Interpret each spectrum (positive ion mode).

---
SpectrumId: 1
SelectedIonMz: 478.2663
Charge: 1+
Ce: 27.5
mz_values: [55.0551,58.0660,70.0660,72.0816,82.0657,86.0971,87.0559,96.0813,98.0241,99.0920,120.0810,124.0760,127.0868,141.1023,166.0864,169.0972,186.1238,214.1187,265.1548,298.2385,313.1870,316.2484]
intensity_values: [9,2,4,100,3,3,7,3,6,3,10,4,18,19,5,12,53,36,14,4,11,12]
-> Ion C23H36N5O6+, likely [M+H]+ of C23H35N5O6; structure open. Likely class: Polypeptides.
Annotated peaks: 55.0551 C4H7+ | 70.0660 C4H8N+ | 72.0816 C4H10N+ | 87.0559 C3H7N2O+ | 98.0241 C4H4NO2+ | 120.0810 C8H10N+ | 124.0760 C7H10NO+ | 127.0868 C6H11N2O+ | 141.1023 C7H13N2O+ | 166.0864 C9H12NO2+ | 169.0972 C8H13N2O2+ | 186.1238 C8H16N3O2+ | 214.1187 C9H16N3O3+ | 265.1548 C14H21N2O3+ | 313.1870 C14H25N4O4+ loss of C9H11NO2
Ranked candidates for C23H35N5O6 [M+H]+: 0.17 CC(C)C(NC(=O)C(N)CC(N)=O)C(=O)NC(C(=O)NC(Cc1ccccc1)C(=O)O)C(C)C (in silico) | 0.83 something else

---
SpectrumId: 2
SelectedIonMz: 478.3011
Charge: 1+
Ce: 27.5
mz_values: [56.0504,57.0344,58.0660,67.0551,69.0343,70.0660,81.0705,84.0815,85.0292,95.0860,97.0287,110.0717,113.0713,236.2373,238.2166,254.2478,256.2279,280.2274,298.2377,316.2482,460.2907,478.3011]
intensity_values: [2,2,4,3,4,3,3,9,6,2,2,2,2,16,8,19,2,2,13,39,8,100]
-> Ion C23H44NO9+, likely [M+H]+ of C23H43NO9; structure open.
Annotated peaks: 56.0504 C3H6N+ | 57.0344 C3H5O+ | 58.0660 C3H8N+ | 67.0551 C5H7+ | 69.0343 C4H5O+ | 70.0660 C4H8N+ | 81.0705 C6H9+ | 84.0815 C5H10N+ | 85.0292 C4H5O2+ | 95.0860 C7H11+ | 97.0287 C5H5O2+ | 236.2373 C16H30N+ | 238.2166 C15H28NO+ | 254.2478 C16H32NO+ | 256.2279 C15H30NO2+ | 280.2274 C17H30NO2+ loss of C6H14O7 | 298.2377 C17H32NO3+ loss of C6H12O6 | 316.2482 C17H34NO4+ loss of C6H10O5 | 460.2907 C23H42NO8+ loss of H2O | 478.3011 precursor

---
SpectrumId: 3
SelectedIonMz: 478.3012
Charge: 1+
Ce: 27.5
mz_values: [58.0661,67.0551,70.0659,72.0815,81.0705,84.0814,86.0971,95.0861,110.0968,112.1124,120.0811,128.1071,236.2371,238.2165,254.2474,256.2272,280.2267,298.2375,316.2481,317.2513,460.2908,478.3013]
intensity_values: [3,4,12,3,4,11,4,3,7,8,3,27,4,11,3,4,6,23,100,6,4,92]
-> Ion C23H44NO9+, likely [M+H]+ of C23H43NO9; structure open.
Annotated peaks: 67.0551 C5H7+ | 70.0659 C4H8N+ | 81.0705 C6H9+ | 84.0814 C5H10N+ | 110.0968 C7H12N+ | 112.1124 C7H14N+ | 128.1071 C7H14NO+ | 238.2165 C15H28NO+ | 256.2272 C15H30NO2+ | 298.2375 C17H32NO3+ loss of C6H12O6 | 316.2481 C17H34NO4+ loss of C6H10O5 | 460.2908 C23H42NO8+ loss of H2O | 478.3013 precursor

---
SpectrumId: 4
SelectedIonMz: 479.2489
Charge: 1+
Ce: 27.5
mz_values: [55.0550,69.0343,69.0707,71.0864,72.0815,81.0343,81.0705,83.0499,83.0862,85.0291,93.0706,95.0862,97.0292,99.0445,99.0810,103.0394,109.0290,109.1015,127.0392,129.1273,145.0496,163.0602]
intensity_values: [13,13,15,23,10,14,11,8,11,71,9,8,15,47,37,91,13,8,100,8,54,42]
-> Ion C22H39O11+, likely [M+H]+ of C22H38O11; structure open.
Annotated peaks: 55.0550 C4H7+ | 69.0343 C4H5O+ | 69.0707 C5H9+ | 71.0864 C5H11+ | 81.0343 C5H5O+ | 81.0705 C6H9+ | 83.0499 C5H7O+ | 83.0862 C6H11+ | 85.0291 C4H5O2+ | 93.0706 C7H9+ | 95.0862 C7H11+ | 97.0292 C5H5O2+ | 99.0445 C5H7O2+ | 99.0810 C6H11O+ | 103.0394 C4H7O3+ | 109.0290 C6H5O2+ | 109.1015 C8H13+ | 127.0392 C6H7O3+ | 129.1273 C8H17O+ | 145.0496 C6H9O4+ | 163.0602 C6H11O5+

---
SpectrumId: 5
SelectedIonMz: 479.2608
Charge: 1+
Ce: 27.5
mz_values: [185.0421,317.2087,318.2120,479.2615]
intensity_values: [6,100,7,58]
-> Ion C24H40NaO8+, likely [M+Na]+ of C24H40O8; structure open.
Annotated peaks: 185.0421 C6H10NaO5+ | 317.2087 C18H30NaO3+ loss of C6H10O5 | 479.2615 precursor

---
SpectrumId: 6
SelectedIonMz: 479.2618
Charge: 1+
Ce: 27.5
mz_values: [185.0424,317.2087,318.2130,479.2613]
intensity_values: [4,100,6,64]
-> Ion C24H40NaO8+, likely [M+Na]+ of C24H40O8; structure open.
Annotated peaks: 185.0424 C6H10NaO5+ | 317.2087 C18H30NaO3+ loss of C6H10O5 | 479.2613 precursor

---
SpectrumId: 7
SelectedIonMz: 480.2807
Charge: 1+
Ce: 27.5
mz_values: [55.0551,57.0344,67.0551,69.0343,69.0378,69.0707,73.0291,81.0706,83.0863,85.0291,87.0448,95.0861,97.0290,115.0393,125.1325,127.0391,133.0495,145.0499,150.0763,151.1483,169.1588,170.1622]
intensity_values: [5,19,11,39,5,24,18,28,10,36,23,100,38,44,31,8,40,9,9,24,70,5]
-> Ion C22H42NO10+, likely [M+NH4]+ of C22H38O10; structure open. Likely class: Fatty Acyls.
Annotated peaks: 55.0551 C4H7+ | 57.0344 C3H5O+ | 67.0551 C5H7+ | 69.0343 C4H5O+ | 69.0707 C5H9+ | 73.0291 C3H5O2+ | 81.0706 C6H9+ | 83.0863 C6H11+ | 85.0291 C4H5O2+ | 87.0448 C4H7O2+ | 95.0861 C7H11+ | 97.0290 C5H5O2+ | 115.0393 C5H7O3+ | 125.1325 C9H17+ | 127.0391 C6H7O3+ | 133.0495 C5H9O4+ | 145.0499 C6H9O4+ | 150.0763 C5H12NO4+ | 151.1483 C11H19+ | 169.1588 C11H21O+

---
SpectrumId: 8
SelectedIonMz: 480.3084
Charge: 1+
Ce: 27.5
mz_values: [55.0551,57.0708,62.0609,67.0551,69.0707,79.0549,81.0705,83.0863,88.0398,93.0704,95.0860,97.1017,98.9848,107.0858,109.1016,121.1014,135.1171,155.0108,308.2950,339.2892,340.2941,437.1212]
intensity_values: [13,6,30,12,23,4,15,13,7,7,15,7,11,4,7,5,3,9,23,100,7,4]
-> Lipid: LPE 18:1 (C23H46NO7P, [M+H]+).
Annotated peaks: 55.0551 C4H7+ | 57.0708 C4H9+ | 62.0609 C2H8NO+ | 67.0551 C5H7+ | 69.0707 C5H9+ | 81.0705 C6H9+ | 83.0863 C6H11+ | 88.0398 C3H6NO2+ | 93.0704 C7H9+ | 95.0860 C7H11+ | 97.1017 C7H13+ | 98.9848 H4O4P+ | 107.0858 C8H11+ | 109.1016 C8H13+ | 121.1014 C9H13+ | 155.0108 C3H8O5P+ | 308.2950 C20H38NO+ loss of C3H9O6P | 339.2892 C21H39O3+ loss of C2H8NO4P

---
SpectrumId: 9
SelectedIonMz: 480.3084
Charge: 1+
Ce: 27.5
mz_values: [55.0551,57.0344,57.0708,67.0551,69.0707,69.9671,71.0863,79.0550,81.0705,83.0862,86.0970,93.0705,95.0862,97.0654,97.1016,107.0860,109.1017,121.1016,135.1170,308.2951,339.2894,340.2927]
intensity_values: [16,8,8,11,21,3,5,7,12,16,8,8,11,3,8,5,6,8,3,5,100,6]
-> LPE 18:1, C23H46NO7P, [M+H]+; lysophosphatidylethanolamine by its class-specific fragments.
Annotated peaks: 55.0551 C4H7+ | 57.0344 C3H5O+ | 57.0708 C4H9+ | 67.0551 C5H7+ | 69.0707 C5H9+ | 71.0863 C5H11+ | 79.0550 C6H7+ | 81.0705 C6H9+ | 83.0862 C6H11+ | 93.0705 C7H9+ | 95.0862 C7H11+ | 97.1016 C7H13+ | 107.0860 C8H11+ | 109.1017 C8H13+ | 121.1016 C9H13+ | 308.2951 C20H38NO+ loss of C3H9O6P | 339.2894 C21H39O3+ loss of C2H8NO4P

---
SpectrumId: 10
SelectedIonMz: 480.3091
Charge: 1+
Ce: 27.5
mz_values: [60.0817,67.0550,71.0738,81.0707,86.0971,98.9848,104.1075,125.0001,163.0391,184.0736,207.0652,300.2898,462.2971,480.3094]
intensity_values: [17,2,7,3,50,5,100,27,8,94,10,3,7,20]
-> LPC 15:1, C23H46NO7P, [M+H]+; lysophosphatidylcholine by its class-specific fragments.
Annotated peaks: 60.0817 C3H10N+ | 86.0971 C5H12N+ | 98.9848 H4O4P+ | 104.1075 C5H14NO+ | 125.0001 C2H6O4P+ | 163.0391 C9H7O3+ | 184.0736 C5H15NO4P+ | 207.0652 C11H11O4+ | 480.3094 precursor

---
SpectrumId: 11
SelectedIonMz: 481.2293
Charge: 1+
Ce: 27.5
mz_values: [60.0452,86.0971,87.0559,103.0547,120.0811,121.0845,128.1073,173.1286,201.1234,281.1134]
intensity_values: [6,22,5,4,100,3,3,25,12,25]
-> Ion C22H33N4O8+, likely [M+H]+ of C22H32N4O8; structure open. Likely class: Polypeptides.
Annotated peaks: 60.0452 C2H6NO+ | 86.0971 C5H12N+ | 87.0559 C3H7N2O+ | 103.0547 C8H7+ | 120.0811 C8H10N+ | 173.1286 C8H17N2O2+ | 201.1234 C9H17N2O3+ | 281.1134 C13H17N2O5+
Ranked candidates for C22H32N4O8 [M+H]+: 0.15 CC(C)CC(NC(=O)C(N)CO)C(=O)NC(Cc1ccccc1)C(=O)NC(CC(=O)O)C(=O)O (in silico) | 0.06 CCC(C)C(NC(=O)C(N)CO)C(=O)NC(Cc1ccccc1)C(=O)NC(CC(=O)O)C(=O)O (in silico) | 0.79 something else

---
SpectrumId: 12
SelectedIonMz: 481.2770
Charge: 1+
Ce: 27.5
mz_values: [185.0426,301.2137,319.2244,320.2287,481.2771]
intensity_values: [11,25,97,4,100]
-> Ion C24H42NaO8+, likely [M+Na]+ of C24H42O8; structure open. Likely class: Fatty Acyls.
Annotated peaks: 185.0426 C6H10NaO5+ | 301.2137 C18H30NaO2+ loss of C6H12O6 | 319.2244 C18H32NaO3+ loss of C6H10O5 | 481.2771 precursor
